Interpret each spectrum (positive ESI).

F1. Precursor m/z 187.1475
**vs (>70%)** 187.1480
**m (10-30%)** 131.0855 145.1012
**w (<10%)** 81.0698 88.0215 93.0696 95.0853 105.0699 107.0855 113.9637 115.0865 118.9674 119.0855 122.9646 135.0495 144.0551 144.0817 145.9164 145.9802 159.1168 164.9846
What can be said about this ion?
Ion formula C14H19+; adduct and structure open. RT 344 s.

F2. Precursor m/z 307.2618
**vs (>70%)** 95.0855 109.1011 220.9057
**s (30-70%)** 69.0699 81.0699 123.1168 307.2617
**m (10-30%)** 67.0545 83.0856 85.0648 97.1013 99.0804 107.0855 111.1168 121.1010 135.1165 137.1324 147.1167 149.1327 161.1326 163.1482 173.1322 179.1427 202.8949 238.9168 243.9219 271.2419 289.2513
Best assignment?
Ion formula C20H35O2+; adduct and structure open. RT 358 s.

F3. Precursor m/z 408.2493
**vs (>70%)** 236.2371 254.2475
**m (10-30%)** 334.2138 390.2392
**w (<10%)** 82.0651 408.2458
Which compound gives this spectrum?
Level 3: related to LPE O-16:1, with -C2H6 (-30.0470 Da). (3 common, 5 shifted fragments) That gives C19H38NO6P ([M+H]+). The scaffold is a hypothesis. RT 358 s.

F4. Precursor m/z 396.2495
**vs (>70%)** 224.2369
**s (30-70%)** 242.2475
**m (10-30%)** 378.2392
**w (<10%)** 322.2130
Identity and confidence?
Level 3: related to LPE O-16:1, with -C3H6 (-42.0470 Da). 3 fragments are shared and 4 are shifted. Likely C18H38NO6P, observed as [M+H]+. Most simply C3H6 fewer (shorter chain), position undetermined. RT 358 s.

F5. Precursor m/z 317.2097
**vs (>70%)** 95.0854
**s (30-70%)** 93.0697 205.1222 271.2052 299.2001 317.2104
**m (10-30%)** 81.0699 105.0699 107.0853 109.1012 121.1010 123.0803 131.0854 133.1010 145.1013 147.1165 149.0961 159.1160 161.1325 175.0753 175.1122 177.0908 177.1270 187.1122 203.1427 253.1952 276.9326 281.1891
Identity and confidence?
Ion formula C20H29O3+; adduct and structure open. RT 359 s.

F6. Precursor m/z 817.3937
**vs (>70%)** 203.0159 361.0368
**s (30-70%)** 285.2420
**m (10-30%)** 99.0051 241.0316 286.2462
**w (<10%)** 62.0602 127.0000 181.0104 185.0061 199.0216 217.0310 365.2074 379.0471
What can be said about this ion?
Likely formula C41H62O15 ([M+Na]+, ion C41H62NaO15+). RT 372 s.
Structure candidates for C41H62O15 [M+Na]+, most likely first: Betavulgaroside IV, CC1(C)CCC2(C(=O)O)CCC3(C)C(=CCC4C5(C)CCC(OC6OC(C(=O)O)C(O)C(OC(OCC(=O)O)C(O)C(=O)O)C6O)C(C)(C)C5CCC43C)C2C1, p=60% | none of these, p=40%

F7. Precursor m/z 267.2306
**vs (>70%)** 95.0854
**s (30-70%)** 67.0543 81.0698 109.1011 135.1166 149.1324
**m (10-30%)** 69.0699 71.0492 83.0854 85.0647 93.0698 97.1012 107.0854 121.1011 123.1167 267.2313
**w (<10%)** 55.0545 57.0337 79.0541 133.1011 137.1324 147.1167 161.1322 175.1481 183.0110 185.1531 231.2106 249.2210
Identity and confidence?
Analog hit: FA 20:2 | [M+H]+ | delta -42.0470 | -C3H6. (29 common, 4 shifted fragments) So [M+H]+ of C17H30O2. Suggests C3H6 fewer (shorter chain). The scaffold is a hypothesis. RT 374 s.

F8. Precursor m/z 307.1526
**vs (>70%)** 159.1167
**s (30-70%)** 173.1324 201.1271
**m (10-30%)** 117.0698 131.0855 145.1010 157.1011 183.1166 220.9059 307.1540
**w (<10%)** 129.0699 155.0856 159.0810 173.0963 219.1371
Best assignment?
Ion formula C17H23O5+; adduct and structure open. Likely class: Prenol lipids. RT 378 s.

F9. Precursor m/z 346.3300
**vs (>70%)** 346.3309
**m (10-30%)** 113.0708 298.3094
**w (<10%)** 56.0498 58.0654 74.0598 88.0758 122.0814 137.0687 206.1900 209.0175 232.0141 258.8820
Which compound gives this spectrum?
Ion formula C20H44NO3+; adduct and structure open. Likely class: Organonitrogen compounds. RT 392 s.
Structure candidates for C20H44NO3 [M]+, most likely first: CCCCCCCCCCCCCCCC[N+](O)(CCO)CCO (in silico), p=14% | CCCCCCCCCCCCCCCC[N+](CO)(CO)CCO (in silico), p=3% | none of these, p=83%

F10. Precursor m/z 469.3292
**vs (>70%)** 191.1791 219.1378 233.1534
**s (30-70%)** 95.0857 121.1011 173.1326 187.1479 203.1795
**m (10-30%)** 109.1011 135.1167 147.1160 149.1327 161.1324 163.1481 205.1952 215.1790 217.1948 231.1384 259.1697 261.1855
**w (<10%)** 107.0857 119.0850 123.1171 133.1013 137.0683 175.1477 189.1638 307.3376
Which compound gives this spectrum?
Ion formula C30H45O4+; adduct and structure open. Likely class: Prenol lipids. RT 405 s.

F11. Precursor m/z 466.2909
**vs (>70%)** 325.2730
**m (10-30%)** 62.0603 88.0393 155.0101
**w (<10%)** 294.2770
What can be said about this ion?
[M+H]+ of LPE 17:1, C22H44NO7P (rule-based lipid annotation). The chain is known only by its carbons and double bonds. RT 407 s.

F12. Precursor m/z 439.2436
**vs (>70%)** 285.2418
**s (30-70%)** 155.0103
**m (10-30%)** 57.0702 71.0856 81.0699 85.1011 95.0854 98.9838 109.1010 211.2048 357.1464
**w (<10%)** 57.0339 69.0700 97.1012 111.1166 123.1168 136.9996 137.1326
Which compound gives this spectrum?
Ion formula C20H40O8P+; adduct and structure open. Likely class: Glycerophospholipids. RT 408 s.

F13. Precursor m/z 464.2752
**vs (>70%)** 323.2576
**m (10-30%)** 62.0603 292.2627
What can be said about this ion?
[M+H]+ of LPE 17:2, C22H42NO7P (rule-based lipid annotation). The chain is known only by its carbons and double bonds. RT 409 s.

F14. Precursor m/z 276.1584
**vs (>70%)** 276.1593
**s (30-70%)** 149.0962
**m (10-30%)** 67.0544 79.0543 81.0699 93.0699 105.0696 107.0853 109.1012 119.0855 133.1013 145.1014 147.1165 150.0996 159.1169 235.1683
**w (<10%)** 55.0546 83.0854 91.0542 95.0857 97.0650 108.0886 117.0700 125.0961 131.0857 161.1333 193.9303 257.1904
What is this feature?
Ion formula C16H22NO3+; adduct and structure open. RT 416 s.

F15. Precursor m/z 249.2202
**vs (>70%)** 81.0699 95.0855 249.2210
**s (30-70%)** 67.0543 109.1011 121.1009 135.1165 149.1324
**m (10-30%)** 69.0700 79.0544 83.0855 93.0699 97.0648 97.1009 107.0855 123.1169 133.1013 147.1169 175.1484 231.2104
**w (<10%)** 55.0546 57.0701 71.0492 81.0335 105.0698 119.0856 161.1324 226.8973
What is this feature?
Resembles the [M+H-H2O]+ spectrum of FA 16:1 (m/z 237.2213); the precursor differs by +C. (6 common, 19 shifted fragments) That gives C17H29O+. The formula is firmer than the structure. RT 420 s.

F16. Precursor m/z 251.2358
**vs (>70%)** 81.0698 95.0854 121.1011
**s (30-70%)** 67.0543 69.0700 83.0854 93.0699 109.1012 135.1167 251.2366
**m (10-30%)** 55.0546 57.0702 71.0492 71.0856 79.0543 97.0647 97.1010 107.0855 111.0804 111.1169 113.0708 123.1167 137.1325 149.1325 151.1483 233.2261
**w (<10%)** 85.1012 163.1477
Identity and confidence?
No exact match. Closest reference: FA 18:1 ([M+H-H2O]+ 265.2526), shifted by -14.0157 (-CH2). 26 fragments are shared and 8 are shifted. Ion formula C17H31O+. RT 424 s.

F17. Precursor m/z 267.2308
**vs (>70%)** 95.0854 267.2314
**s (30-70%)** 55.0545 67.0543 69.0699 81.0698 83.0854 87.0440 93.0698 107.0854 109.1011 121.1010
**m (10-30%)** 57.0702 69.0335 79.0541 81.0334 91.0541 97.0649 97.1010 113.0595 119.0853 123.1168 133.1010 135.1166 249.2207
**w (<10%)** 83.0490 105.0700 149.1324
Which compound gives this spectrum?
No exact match. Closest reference: FA 18:1 ([M+H-H2O]+ 265.2526), shifted by +1.9793 (+O -CH2). 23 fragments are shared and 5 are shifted. Ion formula C17H31O2+. The scaffold is a hypothesis. RT 435 s.

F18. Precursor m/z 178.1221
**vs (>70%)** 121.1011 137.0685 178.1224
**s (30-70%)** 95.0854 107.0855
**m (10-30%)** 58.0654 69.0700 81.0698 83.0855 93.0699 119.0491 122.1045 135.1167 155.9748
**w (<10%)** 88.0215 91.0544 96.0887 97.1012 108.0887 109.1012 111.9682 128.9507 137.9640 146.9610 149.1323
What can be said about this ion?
Ion formula C11H16NO+; adduct and structure open. RT 447 s.

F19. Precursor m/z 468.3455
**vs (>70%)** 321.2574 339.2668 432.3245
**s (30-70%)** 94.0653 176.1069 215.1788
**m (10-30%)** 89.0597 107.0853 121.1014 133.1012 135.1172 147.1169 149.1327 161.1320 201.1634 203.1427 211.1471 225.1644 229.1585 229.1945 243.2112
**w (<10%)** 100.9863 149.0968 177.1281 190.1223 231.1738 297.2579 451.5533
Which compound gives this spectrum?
Ion formula C30H46NO3+; adduct and structure open. Likely class: Steroids and steroid derivatives. RT 457 s.

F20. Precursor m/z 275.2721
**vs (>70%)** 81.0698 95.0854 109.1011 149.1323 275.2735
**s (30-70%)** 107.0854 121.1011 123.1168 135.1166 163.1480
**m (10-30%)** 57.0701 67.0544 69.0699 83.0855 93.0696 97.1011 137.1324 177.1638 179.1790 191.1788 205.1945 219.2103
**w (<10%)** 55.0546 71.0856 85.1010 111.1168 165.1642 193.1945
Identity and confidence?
Ion formula C20H35+; adduct and structure open. RT 459 s.

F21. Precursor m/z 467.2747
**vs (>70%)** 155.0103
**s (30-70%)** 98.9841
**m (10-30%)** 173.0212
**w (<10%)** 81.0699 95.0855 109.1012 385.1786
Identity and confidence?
Likely formula C22H43O8P ([M+H]+, ion C22H44O8P+). Likely class: Glycerophospholipids. RT 462 s.

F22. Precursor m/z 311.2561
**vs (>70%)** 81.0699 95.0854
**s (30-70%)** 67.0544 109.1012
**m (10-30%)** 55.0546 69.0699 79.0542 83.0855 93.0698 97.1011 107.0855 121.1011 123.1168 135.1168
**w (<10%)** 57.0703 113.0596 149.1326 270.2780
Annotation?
Ion formula C19H35O3+; adduct and structure open. Likely class: Fatty Acyls. RT 468 s.

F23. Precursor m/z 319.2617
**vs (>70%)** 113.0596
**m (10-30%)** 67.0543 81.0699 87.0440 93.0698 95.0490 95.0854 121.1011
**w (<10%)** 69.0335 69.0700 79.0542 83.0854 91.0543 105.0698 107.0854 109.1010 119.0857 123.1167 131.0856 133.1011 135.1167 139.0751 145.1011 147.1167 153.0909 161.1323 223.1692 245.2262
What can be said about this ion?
Ion formula C21H35O2+; adduct and structure open. RT 476 s.

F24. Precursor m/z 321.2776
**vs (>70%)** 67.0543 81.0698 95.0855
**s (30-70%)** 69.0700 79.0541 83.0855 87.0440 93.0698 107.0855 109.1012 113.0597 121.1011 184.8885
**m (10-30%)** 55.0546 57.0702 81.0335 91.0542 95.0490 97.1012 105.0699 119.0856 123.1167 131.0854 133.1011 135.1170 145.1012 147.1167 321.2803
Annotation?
Ion formula C21H37O2+; adduct and structure open. RT 491 s.

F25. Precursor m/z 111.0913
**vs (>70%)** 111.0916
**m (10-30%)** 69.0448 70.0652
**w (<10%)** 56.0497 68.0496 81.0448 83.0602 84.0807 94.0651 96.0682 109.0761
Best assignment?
Ion formula C6H11N2+; adduct and structure open. RT 622 s.

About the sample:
Sample origin: Hylobates lar
MS platform: Q Exactive
Preparation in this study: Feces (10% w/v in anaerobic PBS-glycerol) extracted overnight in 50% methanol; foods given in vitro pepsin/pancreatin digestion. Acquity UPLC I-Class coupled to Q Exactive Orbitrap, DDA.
Method: LC-MS/MS, Q Exactive, DDA
Extract: 50% methanol
Material: feces
Title: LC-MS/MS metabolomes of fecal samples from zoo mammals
